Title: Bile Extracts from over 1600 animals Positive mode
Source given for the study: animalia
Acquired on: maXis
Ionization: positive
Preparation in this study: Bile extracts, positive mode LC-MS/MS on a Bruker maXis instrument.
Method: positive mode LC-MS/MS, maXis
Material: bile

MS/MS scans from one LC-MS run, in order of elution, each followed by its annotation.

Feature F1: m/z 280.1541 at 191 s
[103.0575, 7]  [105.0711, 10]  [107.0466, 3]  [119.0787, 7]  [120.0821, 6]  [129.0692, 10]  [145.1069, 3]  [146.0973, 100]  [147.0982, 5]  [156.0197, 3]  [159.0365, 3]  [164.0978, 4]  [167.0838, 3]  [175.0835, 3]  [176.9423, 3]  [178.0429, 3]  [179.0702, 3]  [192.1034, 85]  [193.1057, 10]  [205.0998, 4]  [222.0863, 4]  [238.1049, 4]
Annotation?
Ion formula C15H22NO4+; adduct and structure open. Likely class: Carboxylic acids and derivatives. (p = 0.98)

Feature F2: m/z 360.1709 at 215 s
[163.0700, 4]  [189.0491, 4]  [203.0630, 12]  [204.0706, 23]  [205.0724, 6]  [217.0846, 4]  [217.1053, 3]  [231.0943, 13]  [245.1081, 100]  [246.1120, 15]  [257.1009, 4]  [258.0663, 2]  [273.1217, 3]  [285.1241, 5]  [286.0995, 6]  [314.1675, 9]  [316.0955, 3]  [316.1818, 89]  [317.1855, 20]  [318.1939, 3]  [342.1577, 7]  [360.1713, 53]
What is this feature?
The precursor loses CO2 (carbon dioxide) to 316.1818, CH2O2 (formic acid (or H2O + CO)) to 314.1675. Tentative: Enrofloxacin (C19H22FN3O3, [M+H]+), CCN1CCN(c2cc3c(cc2F)c(=O)c(C(=O)O)cn3C2CC2)CC1, or a close isomer.

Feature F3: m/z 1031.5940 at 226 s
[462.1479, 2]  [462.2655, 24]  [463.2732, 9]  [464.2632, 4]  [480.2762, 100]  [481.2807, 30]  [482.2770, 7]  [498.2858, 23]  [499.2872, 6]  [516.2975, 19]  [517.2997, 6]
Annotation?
Ion formula C52H91N2O14S2+; adduct and structure open. (p = 1.00).
Possible structures for C26H45NO7S [2M+H]+ (probability): taurohyocholic acid, CC(CCC(=O)NCCS(=O)(=O)O)C1CCC2C3C(O)C(O)C4CC(O)CCC4(C)C3CCC12C: 30% | something else: 70%

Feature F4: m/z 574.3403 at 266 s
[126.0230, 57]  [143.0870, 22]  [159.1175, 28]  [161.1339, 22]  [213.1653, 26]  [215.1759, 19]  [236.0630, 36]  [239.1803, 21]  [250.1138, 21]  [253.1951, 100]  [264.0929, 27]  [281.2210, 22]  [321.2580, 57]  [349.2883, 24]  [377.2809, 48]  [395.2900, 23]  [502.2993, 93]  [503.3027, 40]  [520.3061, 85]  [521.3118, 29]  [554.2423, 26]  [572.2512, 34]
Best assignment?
[M+H]+ of C29H51NO8S; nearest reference CC(CCC(O)C(C)C(=O)NCCS(=O)(=O)O)C1CCC2C3C(O)CC4CC(O)CCC4(C)C3CC(O)C12C, or a close isomer.

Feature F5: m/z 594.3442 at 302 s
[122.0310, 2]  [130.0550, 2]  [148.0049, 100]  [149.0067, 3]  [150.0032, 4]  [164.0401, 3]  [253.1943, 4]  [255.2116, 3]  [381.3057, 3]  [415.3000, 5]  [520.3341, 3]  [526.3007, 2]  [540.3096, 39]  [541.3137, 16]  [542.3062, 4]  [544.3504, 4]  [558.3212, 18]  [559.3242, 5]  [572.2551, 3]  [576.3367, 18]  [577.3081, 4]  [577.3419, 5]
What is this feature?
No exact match. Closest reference: (((3a,7a,14a)-3,7,14-trihydroxy-24-oxocholan-24-yl)amino)ethanesulfonic acid, CC(CCC(=O)NCCS(=O)(=O)O)C1CCC2(O)C3C(O)CC4CC(O)CCC4(C)C3CCC12C ([M+Na]+ 538.2809), shifted by +56.0626 (+C4H8). (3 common, 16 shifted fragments) Likely C30H53NO7S, observed as [M+Na]+. The scaffold is a hypothesis.

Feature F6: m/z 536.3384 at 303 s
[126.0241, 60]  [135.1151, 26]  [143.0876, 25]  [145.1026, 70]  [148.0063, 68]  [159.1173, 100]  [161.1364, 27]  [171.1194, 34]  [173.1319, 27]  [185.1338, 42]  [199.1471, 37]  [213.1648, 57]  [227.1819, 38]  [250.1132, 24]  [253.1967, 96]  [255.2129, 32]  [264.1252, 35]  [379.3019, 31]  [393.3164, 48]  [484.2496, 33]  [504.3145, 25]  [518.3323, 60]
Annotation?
Ion formula C30H50NO5S+; adduct and structure open. (p = 0.91)

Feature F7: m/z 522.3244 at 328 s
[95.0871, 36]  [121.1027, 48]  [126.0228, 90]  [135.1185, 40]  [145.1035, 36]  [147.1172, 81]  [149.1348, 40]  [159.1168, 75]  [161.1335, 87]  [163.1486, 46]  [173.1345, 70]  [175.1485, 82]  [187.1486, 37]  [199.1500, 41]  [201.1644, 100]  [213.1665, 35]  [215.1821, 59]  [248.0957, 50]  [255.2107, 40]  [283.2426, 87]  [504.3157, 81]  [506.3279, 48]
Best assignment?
Main product ions: 283.2426 C21H31+, 201.1644 C15H21+, 161.1335 C12H17+. Level 3: related to the [M+H-2H2O]+ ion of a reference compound, CC(CCC(O)C(C)C(=O)O)C1CCC2C3C(O)CC4CC(O)CCC4(C)C3CCC12C, with +C2H5NO2S (+107.0041 Da). (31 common, 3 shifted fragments) That gives C29H48NO5S+. Suggests taurine added as an amide. The link is tentative.

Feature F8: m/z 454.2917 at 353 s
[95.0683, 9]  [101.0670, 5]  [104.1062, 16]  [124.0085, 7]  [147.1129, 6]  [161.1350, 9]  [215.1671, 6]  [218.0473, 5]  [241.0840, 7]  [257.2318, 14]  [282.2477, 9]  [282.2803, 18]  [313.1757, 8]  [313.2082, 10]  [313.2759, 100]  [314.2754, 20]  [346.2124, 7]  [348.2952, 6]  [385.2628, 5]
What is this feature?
Main product ions: 313.2759 C19H37O3+, 282.2803 C18H36NO+. Lipid: LPE 16:0 (C21H44NO7P, [M+H]+).

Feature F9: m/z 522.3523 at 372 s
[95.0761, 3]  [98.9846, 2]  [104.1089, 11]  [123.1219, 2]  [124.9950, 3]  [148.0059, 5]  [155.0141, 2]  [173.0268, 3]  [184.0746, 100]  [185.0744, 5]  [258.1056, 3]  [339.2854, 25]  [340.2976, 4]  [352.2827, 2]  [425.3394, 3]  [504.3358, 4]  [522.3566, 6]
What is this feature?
Ion formula C26H53NO7P+; adduct and structure open. (p = 1.00)

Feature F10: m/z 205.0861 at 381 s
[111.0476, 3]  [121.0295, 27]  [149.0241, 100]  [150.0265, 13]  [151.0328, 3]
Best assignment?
Ion formula C12H13O3+; adduct and structure open. (p = 0.99).
Possible structures for C12H14O4 [M+H-H2O]+ (probability): Monobutyl phthalate, CCCCOC(=O)c1ccccc1C(=O)O: 42% | something else: 58%

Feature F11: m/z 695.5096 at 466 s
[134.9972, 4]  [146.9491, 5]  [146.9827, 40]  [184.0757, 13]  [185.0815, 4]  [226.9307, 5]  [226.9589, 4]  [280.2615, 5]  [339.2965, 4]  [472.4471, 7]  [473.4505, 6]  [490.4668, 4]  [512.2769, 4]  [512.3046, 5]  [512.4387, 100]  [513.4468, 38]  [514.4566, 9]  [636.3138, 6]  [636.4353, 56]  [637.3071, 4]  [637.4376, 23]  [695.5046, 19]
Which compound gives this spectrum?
Peaks explained: 636.4353 C34H64NNaO6P+, 472.4471 C30H59NNaO+, 184.0757 C12H10NO+, 146.9827 C2H5NaO4P+. Ion C37H73N2NaO6P+, likely [M+Na]+ of C37H73N2O6P; structure open. (p = 0.95)

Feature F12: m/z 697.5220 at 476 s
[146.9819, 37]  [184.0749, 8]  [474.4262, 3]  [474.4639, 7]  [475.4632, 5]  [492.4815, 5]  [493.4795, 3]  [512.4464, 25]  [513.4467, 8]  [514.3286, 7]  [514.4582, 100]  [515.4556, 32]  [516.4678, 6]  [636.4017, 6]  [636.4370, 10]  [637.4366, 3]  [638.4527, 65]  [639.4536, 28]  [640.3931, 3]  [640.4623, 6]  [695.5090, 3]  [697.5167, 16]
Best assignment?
Peaks explained: 638.4527 C34H66NNaO6P+, 515.4556 C31H60N2NaO2+, 146.9819 C2H5NaO4P+. Ion C37H75N2NaO6P+, likely [M+Na]+ of C37H75N2O6P; structure open. (p = 0.95)
